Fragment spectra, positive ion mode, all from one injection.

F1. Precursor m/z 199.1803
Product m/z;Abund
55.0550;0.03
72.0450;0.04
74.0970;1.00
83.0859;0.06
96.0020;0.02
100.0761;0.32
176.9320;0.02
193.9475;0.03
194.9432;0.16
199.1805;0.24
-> Likely formula C11H22N2O ([M+H]+, ion C11H23N2O+). Estimated probability 0.95. Eluted at 36 s.
Possible structures for C11H22N2O [M+H]+ (probability): 3-cyclohexyl-1,1-diethylurea, CCN(CC)C(=O)NC1CCCCC1 0.20; something else 0.80
Annotated peaks: m/z 199.1805 precursor; m/z 100.0761 C5H10NO+ (C6H13N lost); m/z 83.0859 C6H11+ (C5H12N2O lost); m/z 74.0970 C4H12N+ (C7H11NO lost); m/z 72.0450 C3H6NO+ (C8H17N lost)

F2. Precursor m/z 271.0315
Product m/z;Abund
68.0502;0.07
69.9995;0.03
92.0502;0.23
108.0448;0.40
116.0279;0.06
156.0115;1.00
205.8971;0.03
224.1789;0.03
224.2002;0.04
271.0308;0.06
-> Putatively sulfamethizole (C9H10N4O2S2, [M+H]+): c1(S(=O)(=O)Nc2nnc(C)s2)ccc(N)cc1. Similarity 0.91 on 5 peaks. Eluted at 20 s.
Annotated peaks: m/z 271.0308 precursor; m/z 156.0115 C6H6NO2S+ (C3H5N3S lost); m/z 116.0279 C3H6N3S+ (C6H5NO2S lost); m/z 108.0448 C6H6NO+ (C3H5N3OS2 lost); m/z 92.0502 C6H6N+ (C3H5N3O2S2 lost); m/z 68.0502 C4H6N+

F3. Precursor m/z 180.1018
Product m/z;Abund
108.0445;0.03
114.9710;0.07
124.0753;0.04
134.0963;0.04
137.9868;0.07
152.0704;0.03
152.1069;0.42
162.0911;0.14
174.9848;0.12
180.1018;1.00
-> Likely formula C10H13NO2 ([M+H]+, ion C10H14NO2+). Estimated probability 0.86. Eluted at 68 s.
Annotated peaks: m/z 180.1018 precursor; m/z 162.0911 C10H12NO+ (H2O lost); m/z 152.1069 C9H14NO+ (CO lost); m/z 152.0704 C8H10NO2+ (C2H4 lost); m/z 134.0963 C9H12N+ (CH2O2 lost); m/z 124.0753 C7H10NO+ (C3H4O lost); m/z 108.0445 C6H6NO+ (C4H8O lost)

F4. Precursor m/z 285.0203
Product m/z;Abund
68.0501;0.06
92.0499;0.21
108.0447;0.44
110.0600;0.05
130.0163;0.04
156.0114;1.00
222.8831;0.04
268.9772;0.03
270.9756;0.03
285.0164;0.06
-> Sulfachloropyridazine, C10H9ClN4O2S, [M+H]+, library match (level 2). SMILES Nc1ccc(S(=O)(=O)Nc2ccc(Cl)nn2)cc1 No standard was run, so an isomer is possible. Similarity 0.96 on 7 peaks. Eluted at 18 s.
Annotated peaks: m/z 156.0114 C6H6NO2S+ (C4H4ClN3 lost); m/z 130.0163 C4H5ClN3+ (C6H5NO2S lost); m/z 110.0600 C6H8NO+ (C4H2ClN3OS lost); m/z 108.0447 C6H6NO+ (C4H4ClN3OS lost); m/z 92.0499 C6H6N+ (C4H4ClN3O2S lost); m/z 68.0501 C4H6N+

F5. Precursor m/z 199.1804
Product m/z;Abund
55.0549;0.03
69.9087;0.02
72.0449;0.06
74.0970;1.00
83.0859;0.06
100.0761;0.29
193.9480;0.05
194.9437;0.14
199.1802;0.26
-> Likely formula C11H22N2O ([M+H]+, ion C11H23N2O+). Class: Organic carbonic acids and derivatives. Estimated probability 0.95. Eluted at 4 s.
Possible structures for C11H22N2O [M+H]+ (probability): 3-cyclohexyl-1,1-diethylurea, CCN(CC)C(=O)NC1CCCCC1 0.20; something else 0.80
Annotated peaks: m/z 199.1802 precursor; m/z 100.0761 C5H10NO+ (C6H13N lost); m/z 83.0859 C6H11+ (C5H12N2O lost); m/z 74.0970 C4H12N+ (C7H11NO lost); m/z 72.0449 C3H6NO+ (C8H17N lost)

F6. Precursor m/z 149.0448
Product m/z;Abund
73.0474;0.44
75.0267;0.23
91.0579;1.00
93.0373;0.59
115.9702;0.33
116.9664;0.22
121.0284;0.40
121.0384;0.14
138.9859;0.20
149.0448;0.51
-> Unassigned. Eluted at 44 s.

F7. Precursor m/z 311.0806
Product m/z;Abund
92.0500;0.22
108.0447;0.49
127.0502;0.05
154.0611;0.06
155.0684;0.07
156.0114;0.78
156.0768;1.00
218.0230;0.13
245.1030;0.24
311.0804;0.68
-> Putatively Sulfadimethoxine (C12H14N4O4S, [M+H]+): COc1cc(NS(=O)(=O)c2ccc(N)cc2)nc(OC)n1 Ambiguous: Sulfadoxine (COc1ncnc(NS(=O)(=O)c2ccc(N)cc2)c1OC) fits too. Eluted at 25 s.
Annotated peaks: m/z 311.0804 precursor; m/z 245.1030 C12H13N4O2+ (H2O2S lost); m/z 218.0230 C6H8N3O4S+ (C6H7N lost); m/z 156.0768 C6H10N3O2+ (C6H5NO2S lost); m/z 156.0114 C6H6NO2S+ (C6H9N3O2 lost); m/z 154.0611 C6H8N3O2+ (C6H7NO2S lost); m/z 127.0502 C5H7N2O2+ (C7H8N2O2S lost); m/z 108.0447 C6H6NO+; m/z 92.0500 C6H6N+

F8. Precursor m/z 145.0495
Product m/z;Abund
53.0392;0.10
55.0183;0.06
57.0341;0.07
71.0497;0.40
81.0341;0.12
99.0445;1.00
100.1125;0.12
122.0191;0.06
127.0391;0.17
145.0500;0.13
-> Composition C6H9O4+; not identified further. Possibly formed in the source. Estimated probability 1.00. Eluted at 59 s.
Annotated peaks: m/z 145.0500 precursor; m/z 127.0391 C6H7O3+ (H2O lost); m/z 99.0445 C5H7O2+ (CH2O2 lost); m/z 81.0341 C5H5O+ (CH2O2 + H2O lost); m/z 71.0497 C4H7O+ (C2H2O3 lost); m/z 57.0341 C3H5O+ (C3H4O3 lost); m/z 55.0183 C3H3O+ (C3H6O3 lost); m/z 53.0392 C4H5+ (C2H4O4 lost)

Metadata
Mass spectrometer: Q Exactive HF
Preparation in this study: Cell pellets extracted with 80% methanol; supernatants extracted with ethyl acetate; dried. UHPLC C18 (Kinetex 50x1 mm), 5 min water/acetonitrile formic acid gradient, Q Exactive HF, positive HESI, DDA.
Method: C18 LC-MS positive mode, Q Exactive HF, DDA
Run type: pooled QC
Title: Botrytis-Bacillus - Interaction
